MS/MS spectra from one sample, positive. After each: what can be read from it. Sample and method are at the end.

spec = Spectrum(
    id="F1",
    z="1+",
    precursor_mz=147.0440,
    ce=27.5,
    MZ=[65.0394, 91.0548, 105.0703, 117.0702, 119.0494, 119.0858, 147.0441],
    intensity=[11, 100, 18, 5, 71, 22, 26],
    ann=["C5H5+ loss of C4H2O2", "C7H7+ loss of C2O2", "", "", "C8H7O+ loss of CO", "", "C9H7O2+ (precursor)"]
)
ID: Ion formula C9H7O2+; adduct and structure open.

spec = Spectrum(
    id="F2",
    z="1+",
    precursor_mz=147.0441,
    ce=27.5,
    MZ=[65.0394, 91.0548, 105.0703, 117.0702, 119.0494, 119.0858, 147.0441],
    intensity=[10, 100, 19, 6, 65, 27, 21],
    ann=["C5H5+ loss of C4H2O2", "C7H7+ loss of C2O2", "", "", "C8H7O+ loss of CO", "", "C9H7O2+ (precursor)"]
)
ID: Ion formula C9H7O2+; adduct and structure open.

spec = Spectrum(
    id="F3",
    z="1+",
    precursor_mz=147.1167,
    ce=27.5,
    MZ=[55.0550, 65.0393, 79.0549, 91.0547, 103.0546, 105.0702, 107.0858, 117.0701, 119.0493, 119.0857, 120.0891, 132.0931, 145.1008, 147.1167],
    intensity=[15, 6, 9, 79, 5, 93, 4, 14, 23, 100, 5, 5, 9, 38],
    ann=["C4H7+ loss of C7H8", "C5H5+ loss of C6H10", "C6H7+ loss of C5H8", "C7H7+ loss of C4H8", "C8H7+ loss of C3H8", "C8H9+ loss of C3H6", "C8H11+ loss of C3H4", "C9H9+ loss of C2H6", "", "C9H11+ loss of C2H4", "", "", "", "C11H15+ (precursor)"]
)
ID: Ion formula C11H15+; adduct and structure open.

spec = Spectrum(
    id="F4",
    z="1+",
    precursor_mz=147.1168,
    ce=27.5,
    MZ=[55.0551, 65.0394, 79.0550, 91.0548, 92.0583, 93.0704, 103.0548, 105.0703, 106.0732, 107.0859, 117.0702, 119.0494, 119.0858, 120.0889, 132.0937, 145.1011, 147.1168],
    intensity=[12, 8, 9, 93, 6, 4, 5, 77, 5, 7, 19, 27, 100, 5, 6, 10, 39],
    ann=["C4H7+ loss of C7H8", "C5H5+ loss of C6H10", "C6H7+ loss of C5H8", "C7H7+ loss of C4H8", "", "C7H9+ loss of C4H6", "C8H7+ loss of C3H8", "C8H9+ loss of C3H6", "", "C8H11+ loss of C3H4", "C9H9+ loss of C2H6", "", "C9H11+ loss of C2H4", "", "", "", "C11H15+ (precursor)"]
)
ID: Ion formula C11H15+; adduct and structure open.

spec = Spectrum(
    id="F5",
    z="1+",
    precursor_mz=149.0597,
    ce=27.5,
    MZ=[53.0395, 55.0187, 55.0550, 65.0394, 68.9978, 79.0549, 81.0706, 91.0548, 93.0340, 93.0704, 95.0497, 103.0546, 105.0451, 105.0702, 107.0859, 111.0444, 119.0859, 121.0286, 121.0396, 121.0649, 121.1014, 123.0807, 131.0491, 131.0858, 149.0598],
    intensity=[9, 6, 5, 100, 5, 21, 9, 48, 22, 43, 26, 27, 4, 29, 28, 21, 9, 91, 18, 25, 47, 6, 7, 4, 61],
    ann=["C4H5+ loss of C5H4O2", "C3H3O+ loss of C6H6O", "", "C5H5+ loss of C4H4O2", "C3HO2+ loss of C6H8", "C6H7+ loss of C3H2O2", "", "C7H7+ loss of C2H2O2", "C6H5O+ loss of C3H4O", "C7H9+ loss of C2O2", "C6H7O+ loss of C3H2O", "C8H7+ loss of CH2O2", "", "C8H9+ loss of CO2", "", "C6H7O2+ loss of C3H2", "", "C7H5O2+ loss of C2H4", "", "C8H9O+ loss of CO", "", "", "C9H7O+ loss of H2O", "", "C9H9O2+ (precursor)"]
)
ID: Ion formula C9H9O2+; adduct and structure open.

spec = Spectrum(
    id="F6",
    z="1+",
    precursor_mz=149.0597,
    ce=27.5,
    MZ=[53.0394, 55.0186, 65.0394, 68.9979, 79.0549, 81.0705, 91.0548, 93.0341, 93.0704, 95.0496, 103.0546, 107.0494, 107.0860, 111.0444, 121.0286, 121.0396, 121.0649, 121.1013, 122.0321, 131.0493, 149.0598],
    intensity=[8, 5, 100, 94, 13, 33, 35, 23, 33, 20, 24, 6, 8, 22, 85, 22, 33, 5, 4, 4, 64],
    ann=["C4H5+ loss of C5H4O2", "C3H3O+ loss of C6H6O", "C5H5+ loss of C4H4O2", "C3HO2+ loss of C6H8", "C6H7+ loss of C3H2O2", "", "C7H7+ loss of C2H2O2", "C6H5O+ loss of C3H4O", "C7H9+ loss of C2O2", "C6H7O+ loss of C3H2O", "C8H7+ loss of CH2O2", "C7H7O+ loss of C2H2O", "", "C6H7O2+ loss of C3H2", "C7H5O2+ loss of C2H4", "", "C8H9O+ loss of CO", "", "", "C9H7O+ loss of H2O", "C9H9O2+ (precursor)"]
)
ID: Ion formula C9H9O2+; adduct and structure open.

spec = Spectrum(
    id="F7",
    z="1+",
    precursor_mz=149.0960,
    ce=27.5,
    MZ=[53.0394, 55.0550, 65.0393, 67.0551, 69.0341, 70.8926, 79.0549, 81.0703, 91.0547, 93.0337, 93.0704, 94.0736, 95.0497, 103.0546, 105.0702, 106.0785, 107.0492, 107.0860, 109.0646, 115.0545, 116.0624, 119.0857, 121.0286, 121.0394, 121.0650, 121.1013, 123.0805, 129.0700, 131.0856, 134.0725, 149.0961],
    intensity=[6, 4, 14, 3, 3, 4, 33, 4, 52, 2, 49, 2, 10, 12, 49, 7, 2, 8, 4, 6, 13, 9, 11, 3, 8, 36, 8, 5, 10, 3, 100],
    ann=["C4H5+ loss of C6H8O", "C4H7+ loss of C6H6O", "C5H5+ loss of C5H8O", "C5H7+ loss of C5H6O", "C4H5O+ loss of C6H8", "", "C6H7+ loss of C4H6O", "C6H9+ loss of C4H4O", "C7H7+ loss of C3H6O", "C6H5O+ loss of C4H8", "C7H9+ loss of C3H4O", "", "C6H7O+ loss of C4H6", "C8H7+ loss of C2H6O", "C8H9+ loss of C2H4O", "C8H10+•", "C7H7O+ loss of C3H6", "C8H11+ loss of C2H2O", "C7H9O+ loss of C3H4", "C9H7+ loss of CH6O", "C9H8+•", "C9H11+ loss of CH2O", "", "", "C8H9O+ loss of C2H4", "C9H13+ loss of CO", "C8H11O+ loss of C2H2", "", "C10H11+ loss of H2O", "", "C10H13O+ (precursor)"]
)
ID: Ion formula C10H13O+; adduct and structure open.

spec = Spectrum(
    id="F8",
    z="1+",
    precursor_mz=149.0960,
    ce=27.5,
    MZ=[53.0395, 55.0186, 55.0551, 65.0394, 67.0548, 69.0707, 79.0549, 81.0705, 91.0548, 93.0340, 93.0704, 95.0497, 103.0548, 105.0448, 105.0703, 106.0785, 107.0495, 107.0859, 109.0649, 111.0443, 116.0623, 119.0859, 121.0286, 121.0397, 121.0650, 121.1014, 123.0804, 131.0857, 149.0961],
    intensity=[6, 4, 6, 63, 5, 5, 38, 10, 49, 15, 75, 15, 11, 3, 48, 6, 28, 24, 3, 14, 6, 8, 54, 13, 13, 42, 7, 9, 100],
    ann=["C4H5+ loss of C6H8O", "C3H3O+ loss of C7H10", "C4H7+ loss of C6H6O", "C5H5+ loss of C5H8O", "C5H7+ loss of C5H6O", "C5H9+ loss of C5H4O", "C6H7+ loss of C4H6O", "C6H9+ loss of C4H4O", "C7H7+ loss of C3H6O", "C6H5O+ loss of C4H8", "C7H9+ loss of C3H4O", "C6H7O+ loss of C4H6", "C8H7+ loss of C2H6O", "", "C8H9+ loss of C2H4O", "", "C7H7O+ loss of C3H6", "C8H11+ loss of C2H2O", "C7H9O+ loss of C3H4", "", "", "C9H11+ loss of CH2O", "", "", "C8H9O+ loss of C2H4", "C9H13+ loss of CO", "C8H11O+ loss of C2H2", "C10H11+ loss of H2O", "C10H13O+ (precursor)"]
)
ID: Ion formula C10H13O+; adduct and structure open.

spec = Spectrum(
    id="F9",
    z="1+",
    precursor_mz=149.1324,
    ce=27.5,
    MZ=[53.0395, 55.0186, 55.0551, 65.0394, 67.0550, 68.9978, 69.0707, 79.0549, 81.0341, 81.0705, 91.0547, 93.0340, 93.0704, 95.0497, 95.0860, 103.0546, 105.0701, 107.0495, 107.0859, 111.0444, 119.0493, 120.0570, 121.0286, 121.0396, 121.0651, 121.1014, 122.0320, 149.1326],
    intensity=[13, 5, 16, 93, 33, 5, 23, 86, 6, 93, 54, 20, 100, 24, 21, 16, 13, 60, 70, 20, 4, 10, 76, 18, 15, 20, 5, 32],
    ann=["C4H5+ loss of C7H12", "", "C4H7+ loss of C7H10", "C5H5+ loss of C6H12", "C5H7+ loss of C6H10", "", "C5H9+ loss of C6H8", "C6H7+ loss of C5H10", "", "C6H9+ loss of C5H8", "C7H7+ loss of C4H10", "", "C7H9+ loss of C4H8", "", "C7H11+ loss of C4H6", "", "C8H9+ loss of C3H8", "", "C8H11+ loss of C3H6", "", "", "", "", "", "", "C9H13+ loss of C2H4", "", "C11H17+ (precursor)"]
)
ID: Ion formula C11H17+; adduct and structure open.

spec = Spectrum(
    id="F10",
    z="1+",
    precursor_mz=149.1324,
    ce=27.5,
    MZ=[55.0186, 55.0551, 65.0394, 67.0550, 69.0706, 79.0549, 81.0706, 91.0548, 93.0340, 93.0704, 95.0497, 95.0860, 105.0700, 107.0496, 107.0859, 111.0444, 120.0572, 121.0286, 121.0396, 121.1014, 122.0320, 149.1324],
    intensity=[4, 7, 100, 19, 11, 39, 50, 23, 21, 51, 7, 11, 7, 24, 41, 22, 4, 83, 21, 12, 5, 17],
    ann=["", "C4H7+ loss of C7H10", "C5H5+ loss of C6H12", "C5H7+ loss of C6H10", "C5H9+ loss of C6H8", "C6H7+ loss of C5H10", "C6H9+ loss of C5H8", "C7H7+ loss of C4H10", "", "C7H9+ loss of C4H8", "", "C7H11+ loss of C4H6", "C8H9+ loss of C3H8", "", "C8H11+ loss of C3H6", "", "", "", "", "C9H13+ loss of C2H4", "", "C11H17+ (precursor)"]
)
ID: Ion formula C11H17+; adduct and structure open.

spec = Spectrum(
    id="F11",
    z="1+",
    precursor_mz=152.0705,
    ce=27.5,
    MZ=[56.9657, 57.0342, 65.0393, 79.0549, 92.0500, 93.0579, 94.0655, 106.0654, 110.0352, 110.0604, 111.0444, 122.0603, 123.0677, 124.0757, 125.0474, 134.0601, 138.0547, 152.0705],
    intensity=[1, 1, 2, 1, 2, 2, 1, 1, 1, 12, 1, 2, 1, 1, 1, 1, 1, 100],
    ann=["", "C3H5O+ loss of C5H5NO", "C5H5+ loss of C3H5NO2", "C6H7+ loss of C2H3NO2", "C6H6N+ loss of C2H4O2", "C6H7N+•", "C6H8N+ loss of C2H2O2", "C7H8N+ loss of CH2O2", "", "C6H8NO+ loss of C2H2O", "C6H7O2+ loss of C2H3N", "C7H8NO+ loss of CH2O", "", "C7H10NO+ loss of CO", "C6H7NO2+•", "C8H8NO+ loss of H2O", "C7H8NO2+ loss of CH2", "C8H10NO2+ (precursor)"]
)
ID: Ion formula C8H10NO2+; adduct and structure open.

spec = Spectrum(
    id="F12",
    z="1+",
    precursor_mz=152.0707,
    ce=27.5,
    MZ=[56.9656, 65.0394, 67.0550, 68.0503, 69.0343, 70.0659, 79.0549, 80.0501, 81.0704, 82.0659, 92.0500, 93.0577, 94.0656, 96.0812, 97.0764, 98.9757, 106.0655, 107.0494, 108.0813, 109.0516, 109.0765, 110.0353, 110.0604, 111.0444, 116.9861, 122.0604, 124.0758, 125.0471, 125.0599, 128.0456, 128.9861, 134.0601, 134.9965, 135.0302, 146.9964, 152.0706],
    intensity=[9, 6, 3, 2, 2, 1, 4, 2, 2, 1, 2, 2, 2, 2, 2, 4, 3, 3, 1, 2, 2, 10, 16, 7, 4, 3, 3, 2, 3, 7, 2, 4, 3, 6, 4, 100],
    ann=["", "C5H5+ loss of C3H5NO2", "C5H7+ loss of C3H3NO2", "C4H6N+ loss of C4H4O2", "C4H5O+ loss of C4H5NO", "C4H8N+ loss of C4H2O2", "C6H7+ loss of C2H3NO2", "C5H6N+ loss of C3H4O2", "C6H9+ loss of C2HNO2", "C5H8N+ loss of C3H2O2", "C6H6N+ loss of C2H4O2", "C6H7N+•", "C6H8N+ loss of C2H2O2", "C6H10N+ loss of C2O2", "", "", "C7H8N+ loss of CH2O2", "C7H7O+ loss of CH3NO", "C7H10N+ loss of CO2", "C6H7NO+•", "", "", "C6H8NO+ loss of C2H2O", "C6H7O2+ loss of C2H3N", "", "C7H8NO+ loss of CH2O", "C7H10NO+ loss of CO", "C6H7NO2+•", "C7H9O2+ loss of HCN", "", "", "C8H8NO+ loss of H2O", "", "", "", "C8H10NO2+ (precursor)"]
)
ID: Ion formula C8H10NO2+; adduct and structure open.

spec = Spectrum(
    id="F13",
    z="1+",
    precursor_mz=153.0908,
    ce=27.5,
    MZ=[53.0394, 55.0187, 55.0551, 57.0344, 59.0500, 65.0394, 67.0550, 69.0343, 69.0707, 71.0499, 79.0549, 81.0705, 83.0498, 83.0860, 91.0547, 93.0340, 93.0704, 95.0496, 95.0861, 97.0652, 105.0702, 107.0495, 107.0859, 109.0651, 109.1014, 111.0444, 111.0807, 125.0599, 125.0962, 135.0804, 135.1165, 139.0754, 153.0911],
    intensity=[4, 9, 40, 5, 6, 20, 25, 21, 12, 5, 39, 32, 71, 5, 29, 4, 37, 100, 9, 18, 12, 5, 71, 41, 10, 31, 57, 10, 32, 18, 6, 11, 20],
    ann=["C4H5+", "C3H3O+ loss of C6H10O", "C4H7+ loss of C5H6O2", "C3H5O+ loss of C6H8O", "C3H7O+ loss of C6H6O", "C5H5+ loss of C4H8O2", "C5H7+ loss of C4H6O2", "C4H5O+ loss of C5H8O", "C5H9+ loss of C4H4O2", "C4H7O+ loss of C5H6O", "C6H7+ loss of C3H6O2", "C6H9+ loss of C3H4O2", "C5H7O+ loss of C4H6O", "C6H11+ loss of C3H2O2", "C7H7+ loss of C2H6O2", "C6H5O+ loss of C3H8O", "C7H9+ loss of C2H4O2", "C6H7O+ loss of C3H6O", "C7H11+ loss of C2H2O2", "C6H9O+ loss of C3H4O", "C8H9+ loss of CH4O2", "C7H7O+ loss of C2H6O", "C8H11+ loss of CH2O2", "C7H9O+ loss of C2H4O", "C8H13+ loss of CO2", "C6H7O2+ loss of C3H6", "C7H11O+ loss of C2H2O", "C7H9O2+ loss of C2H4", "C8H13O+ loss of CO", "C9H11O+ loss of H2O", "", "C8H11O2+ loss of CH2", "C9H13O2+ (precursor)"]
)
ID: Ion formula C9H13O2+; adduct and structure open.

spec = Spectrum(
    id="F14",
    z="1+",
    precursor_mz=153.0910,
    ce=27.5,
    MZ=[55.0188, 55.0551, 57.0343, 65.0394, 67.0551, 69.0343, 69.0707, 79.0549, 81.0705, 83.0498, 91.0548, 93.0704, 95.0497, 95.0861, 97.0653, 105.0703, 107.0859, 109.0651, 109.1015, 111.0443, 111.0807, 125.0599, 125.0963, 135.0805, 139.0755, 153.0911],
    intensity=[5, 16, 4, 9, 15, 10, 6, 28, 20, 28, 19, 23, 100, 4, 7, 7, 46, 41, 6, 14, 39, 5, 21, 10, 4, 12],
    ann=["C3H3O+ loss of C6H10O", "C4H7+ loss of C5H6O2", "C3H5O+ loss of C6H8O", "C5H5+ loss of C4H8O2", "C5H7+ loss of C4H6O2", "C4H5O+ loss of C5H8O", "C5H9+ loss of C4H4O2", "C6H7+ loss of C3H6O2", "C6H9+ loss of C3H4O2", "C5H7O+ loss of C4H6O", "C7H7+ loss of C2H6O2", "C7H9+ loss of C2H4O2", "C6H7O+ loss of C3H6O", "C7H11+ loss of C2H2O2", "C6H9O+ loss of C3H4O", "C8H9+ loss of CH4O2", "C8H11+ loss of CH2O2", "C7H9O+ loss of C2H4O", "C8H13+ loss of CO2", "C6H7O2+ loss of C3H6", "C7H11O+ loss of C2H2O", "C7H9O2+ loss of C2H4", "C8H13O+ loss of CO", "C9H11O+ loss of H2O", "C8H11O2+ loss of CH2", "C9H13O2+ (precursor)"]
)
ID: Ion formula C9H13O2+; adduct and structure open.

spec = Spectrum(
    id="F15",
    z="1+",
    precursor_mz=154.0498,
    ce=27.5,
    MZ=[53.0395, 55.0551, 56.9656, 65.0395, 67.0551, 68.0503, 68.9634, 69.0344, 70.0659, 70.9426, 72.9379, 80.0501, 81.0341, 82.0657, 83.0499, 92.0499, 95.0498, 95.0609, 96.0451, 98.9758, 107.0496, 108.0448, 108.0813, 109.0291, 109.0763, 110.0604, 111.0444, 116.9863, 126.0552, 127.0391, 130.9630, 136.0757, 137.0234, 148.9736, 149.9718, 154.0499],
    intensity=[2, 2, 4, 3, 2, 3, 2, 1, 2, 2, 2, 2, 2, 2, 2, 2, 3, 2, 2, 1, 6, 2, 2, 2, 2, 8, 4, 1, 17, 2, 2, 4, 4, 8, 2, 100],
    ann=["C4H5+", "C4H7+ loss of C3HNO3", "", "C5H5+ loss of C2H3NO3", "C5H7+ loss of C2HNO3", "C4H6N+ loss of C3H2O3", "", "C4H5O+ loss of C3H3NO2", "C4H8N+ loss of C3O3", "", "", "C5H6N+ loss of C2H2O3", "C5H5O+ loss of C2H3NO2", "C5H8N+ loss of C2O3", "C5H7O+ loss of C2HNO2", "C6H6N+ loss of CH2O3", "C6H7O+ loss of CHNO2", "", "C5H6NO+ loss of C2H2O2", "", "", "C6H6NO+ loss of CH2O2", "", "C6H5O2+ loss of CH3NO", "", "C6H8NO+ loss of CO2", "C6H7O2+ loss of HNCO", "", "C6H8NO2+ loss of CO", "C6H7O3+ loss of HCN", "", "", "C7H5O3+ loss of NH3", "", "", "C7H8NO3+ (precursor)"]
)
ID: Ion formula C7H8NO3+; adduct and structure open.
Possible structures for C7H7NO3 [M+H]+ (probability): 3-amino-5-hydroxybenzoic acid, Nc1cc(O)cc(C(=O)O)c1, p=35%; 5-hydroxy-6-methylpyridine-3-carboxylic acid, Cc1ncc(C(=O)O)cc1O, p=7%; (3-amino-4-hydroxyphenyl) formate, Nc1cc(OC=O)ccc1O, p=4%; not listed, p=54%

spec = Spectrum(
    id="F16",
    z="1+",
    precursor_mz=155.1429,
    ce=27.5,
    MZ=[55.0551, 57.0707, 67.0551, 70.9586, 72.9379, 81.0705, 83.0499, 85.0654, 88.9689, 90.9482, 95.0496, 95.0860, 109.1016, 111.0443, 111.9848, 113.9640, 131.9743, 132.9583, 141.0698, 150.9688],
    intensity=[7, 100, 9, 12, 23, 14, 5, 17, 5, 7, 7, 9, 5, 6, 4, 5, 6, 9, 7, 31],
    ann=["C4H7+", "C4H9+ loss of C6H10O", "C5H7+ loss of C5H12O", "", "", "C6H9+ loss of C4H10O", "C5H7O+ loss of C5H12", "C5H9O+ loss of C5H10", "", "", "", "C7H11+ loss of C3H8O", "C8H13+ loss of C2H6O", "", "", "", "", "", "", ""]
)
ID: Likely formula C10H18O ([M+H]+, ion C10H19O+).

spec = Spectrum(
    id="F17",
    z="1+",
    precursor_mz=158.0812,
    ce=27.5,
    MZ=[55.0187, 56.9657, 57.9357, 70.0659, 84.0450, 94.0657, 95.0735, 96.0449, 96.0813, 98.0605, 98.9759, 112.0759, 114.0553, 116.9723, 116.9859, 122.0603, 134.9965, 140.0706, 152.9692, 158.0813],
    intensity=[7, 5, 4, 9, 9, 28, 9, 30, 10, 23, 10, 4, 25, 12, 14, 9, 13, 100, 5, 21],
    ann=["C3H3O+", "", "", "C4H8N+ loss of C3H4O3", "C4H6NO+ loss of C3H6O2", "C6H8N+ loss of CH2O2 + H2O", "", "C5H6NO+ loss of C2H6O2", "C6H10N+ loss of CH2O3", "C5H8NO+ loss of C2H4O2", "", "C6H10NO+ loss of CH2O2", "C5H8NO2+ loss of C2H4O", "", "", "C7H8NO+ loss of 2 H2O", "", "C7H10NO2+ loss of H2O", "", "C7H12NO3+ (precursor)"]
)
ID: Likely formula C7H11NO3 ([M+H]+, ion C7H12NO3+).

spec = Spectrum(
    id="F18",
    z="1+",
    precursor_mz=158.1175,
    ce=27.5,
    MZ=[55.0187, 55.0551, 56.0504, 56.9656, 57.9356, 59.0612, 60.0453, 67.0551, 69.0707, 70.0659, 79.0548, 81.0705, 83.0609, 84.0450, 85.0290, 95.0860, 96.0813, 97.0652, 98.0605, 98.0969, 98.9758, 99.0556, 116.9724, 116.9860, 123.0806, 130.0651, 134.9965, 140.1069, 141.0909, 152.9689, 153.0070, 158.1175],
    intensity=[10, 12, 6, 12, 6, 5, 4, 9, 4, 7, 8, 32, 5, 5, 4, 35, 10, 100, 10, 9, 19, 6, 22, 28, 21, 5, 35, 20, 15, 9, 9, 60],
    ann=["C3H3O+", "C4H7+", "C3H6N+", "", "", "", "C2H6NO+ loss of C6H10O", "C5H7+ loss of C3H9NO2", "C5H9+ loss of C3H7NO2", "C4H8N+ loss of C4H8O2", "C6H7+ loss of C2H9NO2", "C6H9+ loss of C2H7NO2", "", "C4H6NO+ loss of C4H10O", "C4H5O2+ loss of C4H11N", "C7H11+ loss of CH5NO2", "C6H10N+ loss of C2H6O2", "C6H9O+ loss of C2H7NO", "C5H8NO+ loss of C3H8O", "C6H12N+ loss of C2H4O2", "", "", "", "", "C8H11O+ loss of H2O + NH3", "", "", "C8H14NO+ loss of H2O", "C8H13O2+ loss of NH3", "", "", "C8H16NO2+ (precursor)"]
)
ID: Ion formula C8H16NO2+; adduct and structure open.

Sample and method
Organism listed for the study: Morus alba
Mass spectrometer: Q Exactive
Dataset: Reference metabolome of Morus alba, several tissues, redundant spectra removed
